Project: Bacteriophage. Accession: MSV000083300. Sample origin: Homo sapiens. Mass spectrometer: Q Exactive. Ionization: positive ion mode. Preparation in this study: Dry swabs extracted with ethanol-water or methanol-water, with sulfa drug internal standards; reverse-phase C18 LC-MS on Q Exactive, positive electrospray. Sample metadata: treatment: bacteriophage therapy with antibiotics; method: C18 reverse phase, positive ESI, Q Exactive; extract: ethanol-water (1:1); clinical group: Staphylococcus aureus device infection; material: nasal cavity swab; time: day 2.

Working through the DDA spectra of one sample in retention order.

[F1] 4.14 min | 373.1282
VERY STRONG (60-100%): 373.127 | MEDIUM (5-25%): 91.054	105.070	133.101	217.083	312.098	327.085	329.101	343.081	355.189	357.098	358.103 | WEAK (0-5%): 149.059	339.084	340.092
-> Likely formula C20H20O7 ([M+H]+, ion C20H21O7+). Class: Flavonoids.
Assigned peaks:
91.054 C7H7+
105.070 C8H9+
133.101 C10H13+
149.059 C9H9O2+
312.098 C18H16O5+•
329.101 C18H17O6+ (C2H4O lost)
343.081 C18H15O7+ (C2H6 lost)
357.098 C19H17O7+ (CH4 lost)
373.127 C20H21O7+ precursor
Possible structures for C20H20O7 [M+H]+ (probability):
Sinensetin, COc1ccc(-c2cc(=O)c3c(OC)c(OC)c(OC)cc3o2)cc1OC, p=30%
Quercetin Pentamethyl Ether, COc1cc(OC)c2c(=O)c(OC)c(-c3ccc(OC)c(OC)c3)oc2c1, p=5%
7,8,3',4',5'-pentamethoxyflavone, COc1cc(-c2cc(=O)c3ccc(OC)c(OC)c3o2)cc(OC)c1OC, p=4%
something else, p=61%

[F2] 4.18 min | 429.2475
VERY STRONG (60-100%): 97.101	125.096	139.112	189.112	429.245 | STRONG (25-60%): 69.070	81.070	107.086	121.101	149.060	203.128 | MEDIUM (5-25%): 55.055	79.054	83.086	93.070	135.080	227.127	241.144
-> Unknown.

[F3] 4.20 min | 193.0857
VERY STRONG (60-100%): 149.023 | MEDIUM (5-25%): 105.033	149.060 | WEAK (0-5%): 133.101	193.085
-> Composition C11H13O3+; not identified further.
Assigned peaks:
105.033 C7H5O+ (C4H8O2 lost)
149.023 C8H5O3+ (C3H8 lost)
149.060 C9H9O2+ (C2H4O lost)
193.085 C11H13O3+ precursor

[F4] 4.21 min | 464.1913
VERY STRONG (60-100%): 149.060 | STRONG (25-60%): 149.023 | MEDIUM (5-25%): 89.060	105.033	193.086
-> Likely formula C23H26O9 ([M+NH4]+, ion C23H30NO9+). Class: Benzene and substituted derivatives.
Assigned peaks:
89.060 C4H9O2+
105.033 C7H5O+
149.023 C8H5O3+
149.060 C9H9O2+
193.086 C11H13O3+
Possible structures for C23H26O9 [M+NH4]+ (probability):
O=C(OCCOCCOC(=O)c1ccccc1C(=O)OCCOCCO)c1ccccc1 (in silico), p=23%
something else, p=77%

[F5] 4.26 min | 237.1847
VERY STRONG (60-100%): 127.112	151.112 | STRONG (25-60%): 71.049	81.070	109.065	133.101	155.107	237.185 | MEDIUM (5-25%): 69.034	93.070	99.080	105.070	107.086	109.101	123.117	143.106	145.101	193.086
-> Composition C15H25O2+; not identified further.
Assigned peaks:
69.034 C4H5O+
71.049 C4H7O+
81.070 C6H9+
93.070 C7H9+
99.080 C6H11O+
105.070 C8H9+
107.086 C8H11+
109.065 C7H9O+
109.101 C8H13+
123.117 C9H15+
127.112 C8H15O+
133.101 C10H13+
143.106 C8H15O2+ (C7H10 lost)
151.112 C10H15O+ (C5H10O lost)
155.107 C9H15O2+ (C6H10 lost)
237.185 C15H25O2+ precursor

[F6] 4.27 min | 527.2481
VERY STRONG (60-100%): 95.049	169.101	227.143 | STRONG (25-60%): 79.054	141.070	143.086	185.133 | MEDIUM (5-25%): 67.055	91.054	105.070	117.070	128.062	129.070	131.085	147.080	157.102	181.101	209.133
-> Likely formula C26H38O11 ([M+H]+, ion C26H39O11+).
Assigned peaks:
67.055 C5H7+
79.054 C6H7+
91.054 C7H7+
95.049 C6H7O+
105.070 C8H9+
117.070 C9H9+
128.062 C10H8+•
129.070 C10H9+
131.085 C10H11+
141.070 C11H9+
143.086 C11H11+
147.080 C10H11O+
157.102 C12H13+
169.101 C13H13+
181.101 C14H13+
185.133 C14H17+
209.133 C16H17+
227.143 C16H19O+

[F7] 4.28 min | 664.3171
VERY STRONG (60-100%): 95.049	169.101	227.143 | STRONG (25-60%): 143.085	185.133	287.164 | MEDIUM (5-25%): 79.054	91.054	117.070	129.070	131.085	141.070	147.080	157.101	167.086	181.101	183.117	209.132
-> Likely formula C30H46O15 ([M+NH4]+, ion C30H50NO15+).
Assigned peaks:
79.054 C6H7+
91.054 C7H7+
95.049 C6H7O+
117.070 C9H9+
129.070 C10H9+
131.085 C10H11+
141.070 C11H9+
143.085 C11H11+
147.080 C10H11O+
157.101 C12H13+
167.086 C13H11+
169.101 C13H13+
181.101 C14H13+
183.117 C14H15+
185.133 C14H17+
209.132 C16H17+
227.143 C16H19O+
287.164 C18H23O3+

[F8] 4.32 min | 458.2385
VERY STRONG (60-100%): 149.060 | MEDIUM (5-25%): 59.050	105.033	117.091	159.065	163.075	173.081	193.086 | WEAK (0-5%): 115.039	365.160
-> Likely formula C22H32O9 ([M+NH4]+, ion C22H36NO9+). Class: Benzene and substituted derivatives.
Assigned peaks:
59.050 C3H7O+
105.033 C7H5O+
115.039 C5H7O3+
117.091 C6H13O2+
149.060 C9H9O2+
159.065 C7H11O4+
163.075 C10H11O2+
173.081 C8H13O4+
193.086 C11H13O3+
365.160 C19H25O7+ (C3H11NO2 lost)

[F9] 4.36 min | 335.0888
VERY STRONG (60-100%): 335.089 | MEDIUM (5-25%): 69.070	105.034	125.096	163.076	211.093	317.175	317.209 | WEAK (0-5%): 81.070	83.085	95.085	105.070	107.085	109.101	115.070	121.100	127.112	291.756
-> Composition C18H16NaO5+; not identified further. Another ion of the same compound would help confirm this.
Assigned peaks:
69.070 C5H9+
81.070 C6H9+
83.085 C6H11+
95.085 C7H11+
105.034 C7H5O+
105.070 C8H9+
107.085 C8H11+
163.076 C10H11O2+
335.089 C18H16NaO5+ precursor

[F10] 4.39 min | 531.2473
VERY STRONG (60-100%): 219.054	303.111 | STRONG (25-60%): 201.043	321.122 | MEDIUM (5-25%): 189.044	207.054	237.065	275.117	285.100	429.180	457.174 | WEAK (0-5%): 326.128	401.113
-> No confident match or formula.

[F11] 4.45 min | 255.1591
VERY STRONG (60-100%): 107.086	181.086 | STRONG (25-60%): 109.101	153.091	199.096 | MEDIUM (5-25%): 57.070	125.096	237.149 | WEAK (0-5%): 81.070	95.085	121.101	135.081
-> Composition C14H23O4+; not identified further.
Assigned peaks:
57.070 C4H9+
95.085 C7H11+
107.086 C8H11+
109.101 C8H13+
125.096 C8H13O+
153.091 C9H13O2+
181.086 C10H13O3+ (C4H10O lost)
199.096 C10H15O4+ (C4H8 lost)
237.149 C14H21O3+ (H2O lost)

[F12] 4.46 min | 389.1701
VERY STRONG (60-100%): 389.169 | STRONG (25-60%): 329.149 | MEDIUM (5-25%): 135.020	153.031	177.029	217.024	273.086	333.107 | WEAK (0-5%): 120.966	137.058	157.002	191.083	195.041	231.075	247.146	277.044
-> Likely formula C16H31O7P ([M+Na]+, ion C16H31NaO7P+).
Assigned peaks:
137.058 C6H10NaO2+
177.029 C4H11NaO4P+
217.024 C6H11NaO5P+
273.086 C10H19NaO5P+
329.149 C14H27NaO5P+ (C2H4O2 lost)
333.107 C12H23NaO7P+ (C4H8 lost)
389.169 C16H31NaO7P+ precursor
